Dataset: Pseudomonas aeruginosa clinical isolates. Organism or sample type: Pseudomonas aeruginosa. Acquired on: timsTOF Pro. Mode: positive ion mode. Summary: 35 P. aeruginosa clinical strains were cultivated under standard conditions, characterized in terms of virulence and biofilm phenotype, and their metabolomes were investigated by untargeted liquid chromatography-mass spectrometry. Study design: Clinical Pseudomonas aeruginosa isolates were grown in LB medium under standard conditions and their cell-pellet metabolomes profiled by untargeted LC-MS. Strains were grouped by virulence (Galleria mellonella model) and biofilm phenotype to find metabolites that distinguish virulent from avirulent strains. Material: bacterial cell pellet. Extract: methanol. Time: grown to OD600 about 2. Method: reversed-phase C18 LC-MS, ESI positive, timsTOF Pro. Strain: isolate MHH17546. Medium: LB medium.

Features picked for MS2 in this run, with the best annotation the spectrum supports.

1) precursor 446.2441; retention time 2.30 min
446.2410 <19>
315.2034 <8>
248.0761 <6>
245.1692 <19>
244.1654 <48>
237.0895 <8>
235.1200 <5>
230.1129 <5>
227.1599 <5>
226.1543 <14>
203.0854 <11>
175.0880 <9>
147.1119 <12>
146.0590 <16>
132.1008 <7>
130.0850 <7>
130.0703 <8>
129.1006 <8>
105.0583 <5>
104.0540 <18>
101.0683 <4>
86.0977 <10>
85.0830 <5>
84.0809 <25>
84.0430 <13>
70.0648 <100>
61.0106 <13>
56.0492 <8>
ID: Ion C19H36N5O5S+, likely [M+H]+ of C19H35N5O5S; structure open. Class: Polypeptides.
Assigned peaks: 56.0492: C3H6N+; 61.0106: C2H5S+; 70.0648: C4H8N+; 84.0809: C5H10N+; 146.0590: C7H6N4+•; 226.1543: C11H20N3O2+; 230.1129: C9H16N3O4+; 244.1654: C11H22N3O3+; 315.2034: C14H27N4O4+; 446.2410: C19H36N5O5S+ (precursor)
Structure candidates for C19H35N5O5S [M+H]+, most likely first: CSCCC(N)C(=O)NC(C)C(=O)N1CCCC1C(=O)NC(CCCCN)C(=O)O (in silico) 0.23; other 0.77

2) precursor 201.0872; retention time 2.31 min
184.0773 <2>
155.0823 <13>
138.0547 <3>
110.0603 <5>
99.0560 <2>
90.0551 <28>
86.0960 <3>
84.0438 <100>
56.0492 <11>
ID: Composition C8H13N2O4+; not identified further. Class: Carboxylic acids and derivatives.
Assigned peaks: 56.0492: C3H6N+; 84.0438: C4H6NO+; 90.0551: C3H8NO2+; 110.0603: C6H8NO+ (loss of C2H5NO3); 155.0823: C7H11N2O2+ (loss of CH2O2)
Structure candidates, most likely first: 2-[[(2S)-5-oxopyrrolidine-2-carbonyl]amino]propanoic acid, CC(NC(=O)C1CCC(=O)N1)C(=O)O as [M+H]+ 0.39; r-glutamyl alanine, CC(NC(=O)C(N)CCC(=O)O)C(=O)O as [M+H-H2O]+ 0.10; other 0.51

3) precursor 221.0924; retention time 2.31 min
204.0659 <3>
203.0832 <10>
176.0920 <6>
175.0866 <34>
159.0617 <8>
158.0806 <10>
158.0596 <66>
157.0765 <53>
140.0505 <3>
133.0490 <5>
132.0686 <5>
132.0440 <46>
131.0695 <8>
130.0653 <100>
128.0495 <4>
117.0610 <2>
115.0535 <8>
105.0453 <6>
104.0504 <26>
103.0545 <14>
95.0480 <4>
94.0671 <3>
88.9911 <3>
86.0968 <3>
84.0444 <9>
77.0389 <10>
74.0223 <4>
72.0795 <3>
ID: Ion C11H13N2O3+, likely [M+H]+ of C11H12N2O3; structure open. Class: Indoles and derivatives.
Assigned peaks: 77.0389: C6H5+; 84.0444: C4H6NO+; 103.0545: C8H7+; 104.0504: C7H6N+; 105.0453: C6H5N2+; 115.0535: C9H7+; 130.0653: C9H8N+ (loss of C2H5NO3); 132.0440: C8H6NO+ (loss of C3H7NO2); 157.0765: C10H9N2+ (loss of CH2O2 + H2O); 158.0596: C10H8NO+ (loss of CH5NO2); 175.0866: C10H11N2O+ (loss of CH2O2)
Structure candidates for C11H12N2O3 [M+H]+, most likely first: Oxindolylalanine, NC(CC1C(=O)Nc2ccccc21)C(=O)O 0.26; 2-amino-3-(3-hydroxyindol-3-yl)propanoic acid, NC(CC1(O)C=Nc2ccccc21)C(=O)O 0.05; 2-(3-amino-2-oxo-3,4-dihydro-1H-quinolin-4-yl)acetic acid, NC1C(=O)Nc2ccccc2C1CC(=O)O 0.04; NC1CC2(O)C(O)c3ccccc3N2C1=O (in silico) 0.03; other 0.62

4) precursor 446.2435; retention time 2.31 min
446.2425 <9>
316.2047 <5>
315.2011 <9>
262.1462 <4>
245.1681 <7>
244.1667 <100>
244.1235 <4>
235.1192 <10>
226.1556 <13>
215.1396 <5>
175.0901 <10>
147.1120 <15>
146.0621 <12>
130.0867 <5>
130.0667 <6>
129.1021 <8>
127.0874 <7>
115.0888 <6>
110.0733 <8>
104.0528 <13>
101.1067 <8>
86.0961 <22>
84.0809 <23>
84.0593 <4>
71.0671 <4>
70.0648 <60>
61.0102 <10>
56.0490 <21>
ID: Ion C19H36N5O5S+, likely [M+H]+ of C19H35N5O5S; structure open. Class: Polypeptides.
Assigned peaks: 56.0490: C3H6N+; 61.0102: C2H5S+; 70.0648: C4H8N+; 84.0809: C5H10N+; 86.0961: C5H12N+; 101.1067: C5H13N2+; 104.0528: C4H10NS+; 127.0874: C6H11N2O+; 129.1021: C6H13N2O+; 130.0867: C6H12NO2+; 147.1120: C6H15N2O2+; 175.0901: C7H15N2OS+; 215.1396: C10H19N2O3+; 226.1556: C11H20N3O2+; 235.1192: C11H15N4O2+; 316.2047: C15H30N3O2S+; 446.2425: C19H36N5O5S+ (precursor)
Structure candidates for C19H35N5O5S [M+H]+, most likely first: CSCCC(N)C(=O)NC(C)C(=O)N1CCCC1C(=O)NC(CCCCN)C(=O)O (in silico) 0.23; other 0.77

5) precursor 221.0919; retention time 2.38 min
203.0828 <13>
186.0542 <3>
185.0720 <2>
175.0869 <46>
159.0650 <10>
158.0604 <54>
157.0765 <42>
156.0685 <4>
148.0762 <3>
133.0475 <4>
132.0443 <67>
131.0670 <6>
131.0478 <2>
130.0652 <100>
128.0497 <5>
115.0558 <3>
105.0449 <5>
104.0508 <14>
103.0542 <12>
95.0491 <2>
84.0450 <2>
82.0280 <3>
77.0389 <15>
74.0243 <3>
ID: Ion C11H13N2O3+, likely [M+H]+ of C11H12N2O3; structure open. Class: Indoles and derivatives.
Assigned peaks: 77.0389: C6H5+; 103.0542: C8H7+; 105.0449: C6H5N2+; 128.0497: C9H6N+ (loss of C2H7NO3); 130.0652: C9H8N+ (loss of C2H5NO3); 132.0443: C8H6NO+ (loss of C3H7NO2); 157.0765: C10H9N2+ (loss of CH2O2 + H2O); 158.0604: C10H8NO+ (loss of CH5NO2); 175.0869: C10H11N2O+ (loss of CH2O2)
Structure candidates for C11H12N2O3 [M+H]+, most likely first: Oxindolylalanine, NC(CC1C(=O)Nc2ccccc21)C(=O)O 0.26; 2-amino-3-(3-hydroxyindol-3-yl)propanoic acid, NC(CC1(O)C=Nc2ccccc21)C(=O)O 0.05; 2-(3-amino-2-oxo-3,4-dihydro-1H-quinolin-4-yl)acetic acid, NC1C(=O)Nc2ccccc2C1CC(=O)O 0.04; NC1CC2(O)C(O)c3ccccc3N2C1=O (in silico) 0.03; other 0.62

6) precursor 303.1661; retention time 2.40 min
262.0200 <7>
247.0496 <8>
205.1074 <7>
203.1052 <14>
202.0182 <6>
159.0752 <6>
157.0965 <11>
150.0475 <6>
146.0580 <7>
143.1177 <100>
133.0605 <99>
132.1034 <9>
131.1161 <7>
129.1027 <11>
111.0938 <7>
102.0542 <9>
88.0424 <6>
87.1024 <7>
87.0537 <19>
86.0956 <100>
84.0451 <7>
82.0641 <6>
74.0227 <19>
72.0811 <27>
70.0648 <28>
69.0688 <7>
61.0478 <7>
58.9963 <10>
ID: Ion C12H23N4O5+, likely [M+H]+ of C12H22N4O5; structure open. Class: Polypeptides.
Assigned peaks: 70.0648: C4H8N+; 72.0811: C4H10N+; 84.0451: C4H6NO+; 86.0956: C5H12N+; 102.0542: C4H8NO2+; 129.1027: C6H13N2O+; 133.0605: C4H9N2O3+; 143.1177: C7H15N2O+; 157.0965: C7H13N2O2+; 203.1052: C11H13N3O+•; 205.1074: C9H17O5+ (loss of C3H6N4)
Structure candidates for C12H22N4O5 [M+H]+, most likely first: Gly-Leu-Asn, CC(C)CC(NC(=O)CN)C(=O)NC(CC(N)=O)C(=O)O 0.11; Gly-Ile-Asn, CCC(C)C(NC(=O)CN)C(=O)NC(CC(N)=O)C(=O)O 0.04; other 0.85

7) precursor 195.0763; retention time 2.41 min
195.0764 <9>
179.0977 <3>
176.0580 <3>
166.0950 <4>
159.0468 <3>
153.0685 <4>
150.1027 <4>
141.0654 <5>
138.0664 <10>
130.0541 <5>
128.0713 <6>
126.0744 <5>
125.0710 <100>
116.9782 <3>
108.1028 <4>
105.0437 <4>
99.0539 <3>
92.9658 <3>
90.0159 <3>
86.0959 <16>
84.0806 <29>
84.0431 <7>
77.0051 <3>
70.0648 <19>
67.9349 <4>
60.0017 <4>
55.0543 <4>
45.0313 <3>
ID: Composition C9H11N2O3+; not identified further.
Assigned peaks: 55.0543: C4H7+; 70.0648: C4H8N+; 125.0710: C6H9N2O+ (loss of C3H2O2); 128.0713: C6H10NO2+ (loss of C3HNO); 141.0654: C6H9N2O2+ (loss of C3H2O); 195.0764: C9H11N2O3+ (precursor)

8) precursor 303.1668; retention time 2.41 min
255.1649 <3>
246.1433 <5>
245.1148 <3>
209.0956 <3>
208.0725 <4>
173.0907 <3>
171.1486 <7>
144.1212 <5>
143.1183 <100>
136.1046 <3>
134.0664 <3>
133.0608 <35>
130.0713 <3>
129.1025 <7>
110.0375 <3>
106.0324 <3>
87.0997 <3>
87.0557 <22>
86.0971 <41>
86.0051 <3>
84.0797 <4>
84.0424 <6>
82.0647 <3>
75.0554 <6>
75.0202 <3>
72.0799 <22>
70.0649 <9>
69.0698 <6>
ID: Ion C12H23N4O5+, likely [M+H]+ of C12H22N4O5; structure open. Class: Polypeptides.
Assigned peaks: 69.0698: C5H9+; 70.0649: C4H8N+; 72.0799: C4H10N+; 75.0554: C2H7N2O+; 86.0971: C5H12N+; 87.0557: C3H7N2O+; 129.1025: C6H13N2O+; 133.0608: C4H9N2O3+; 143.1183: C7H15N2O+; 171.1486: C9H19N2O+
Structure candidates for C12H22N4O5 [M+H]+, most likely first: Gly-Leu-Asn, CC(C)CC(NC(=O)CN)C(=O)NC(CC(N)=O)C(=O)O 0.11; Gly-Ile-Asn, CCC(C)C(NC(=O)CN)C(=O)NC(CC(N)=O)C(=O)O 0.04; other 0.85

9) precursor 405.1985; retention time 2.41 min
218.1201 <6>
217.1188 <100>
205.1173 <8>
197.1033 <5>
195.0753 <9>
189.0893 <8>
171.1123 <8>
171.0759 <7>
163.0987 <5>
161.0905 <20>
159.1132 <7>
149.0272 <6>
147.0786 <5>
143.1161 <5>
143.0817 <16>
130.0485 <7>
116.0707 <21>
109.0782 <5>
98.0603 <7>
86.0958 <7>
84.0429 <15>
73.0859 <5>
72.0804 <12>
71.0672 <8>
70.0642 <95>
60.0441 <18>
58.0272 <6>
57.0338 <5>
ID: Ion C16H29N4O8+, likely [M+H]+ of C16H28N4O8; structure open. Class: Polypeptides.
Assigned peaks: 57.0338: C3H5O+; 60.0441: C2H6NO+; 70.0642: C4H8N+; 72.0804: C4H10N+; 86.0958: C5H12N+; 98.0603: C5H8NO+; 116.0707: C5H10NO2+; 143.0817: C6H11N2O2+; 159.1132: C7H15N2O2+; 163.0987: C8H11N4+; 171.0759: C7H11N2O3+; 171.1123: C8H15N2O2+; 197.1033: C8H13N4O2+; 217.1188: C9H17N2O4+
Structure candidates for C16H28N4O8 [M+H]+, most likely first: CC(O)C(NC(=O)C1CCCN1C(=O)C(NC(=O)C(N)CO)C(C)O)C(=O)O (in silico) 0.18; other 0.82

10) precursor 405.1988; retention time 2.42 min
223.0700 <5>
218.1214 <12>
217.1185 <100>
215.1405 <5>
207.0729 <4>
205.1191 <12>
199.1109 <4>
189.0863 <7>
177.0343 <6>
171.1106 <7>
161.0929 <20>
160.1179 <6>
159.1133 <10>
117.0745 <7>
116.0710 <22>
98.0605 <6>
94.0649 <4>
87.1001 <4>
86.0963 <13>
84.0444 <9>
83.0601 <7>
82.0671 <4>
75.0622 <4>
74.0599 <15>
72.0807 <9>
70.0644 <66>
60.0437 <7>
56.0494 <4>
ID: Ion C16H29N4O8+, likely [M+H]+ of C16H28N4O8; structure open. Class: Polypeptides.
Assigned peaks: 56.0494: C3H6N+; 60.0437: C2H6NO+; 70.0644: C4H8N+; 72.0807: C4H10N+; 74.0599: C3H8NO+; 83.0601: C4H7N2+; 84.0444: C4H6NO+; 86.0963: C5H12N+; 94.0649: C6H8N+; 98.0605: C5H8NO+; 116.0710: C5H10NO2+; 159.1133: C7H15N2O2+; 161.0929: C6H13N2O3+; 189.0863: C7H13N2O4+; 199.1109: C14H15O+; 205.1191: C8H17N2O4+; 217.1185: C9H17N2O4+
Structure candidates for C16H28N4O8 [M+H]+, most likely first: CC(O)C(NC(=O)C1CCCN1C(=O)C(NC(=O)C(N)CO)C(C)O)C(=O)O (in silico) 0.18; other 0.82

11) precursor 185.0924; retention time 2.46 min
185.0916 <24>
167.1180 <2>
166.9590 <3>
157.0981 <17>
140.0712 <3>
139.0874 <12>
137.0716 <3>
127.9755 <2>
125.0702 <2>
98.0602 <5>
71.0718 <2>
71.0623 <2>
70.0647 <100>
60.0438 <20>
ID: Composition C8H13N2O3+; not identified further. Class: Carboxylic acids and derivatives.
Assigned peaks: 60.0438: C2H6NO+; 70.0647: C4H8N+; 98.0602: C5H8NO+ (loss of C3H5NO2); 139.0874: C7H11N2O+ (loss of CH2O2); 157.0981: C7H13N2O2+ (loss of CO); 185.0916: C8H13N2O3+ (precursor)
Structure candidates for C8H12N2O3 [M+H]+, most likely first: O=C1NC(CO)C(=O)N2CCCC12 0.47; other 0.53

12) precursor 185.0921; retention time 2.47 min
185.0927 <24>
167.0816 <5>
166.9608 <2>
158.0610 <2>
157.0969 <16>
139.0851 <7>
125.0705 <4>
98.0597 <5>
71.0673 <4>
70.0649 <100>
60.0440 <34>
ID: Composition C8H13N2O3+; not identified further. Class: Carboxylic acids and derivatives.
Assigned peaks: 60.0440: C2H6NO+; 70.0649: C4H8N+; 98.0597: C5H8NO+ (loss of C3H5NO2); 125.0705: C6H9N2O+ (loss of C2H4O2); 157.0969: C7H13N2O2+ (loss of CO); 167.0816: C8H11N2O2+ (loss of H2O); 185.0927: C8H13N2O3+ (precursor)
Structure candidates for C8H12N2O3 [M+H]+, most likely first: O=C1NC(CO)C(=O)N2CCCC12 0.47; other 0.53
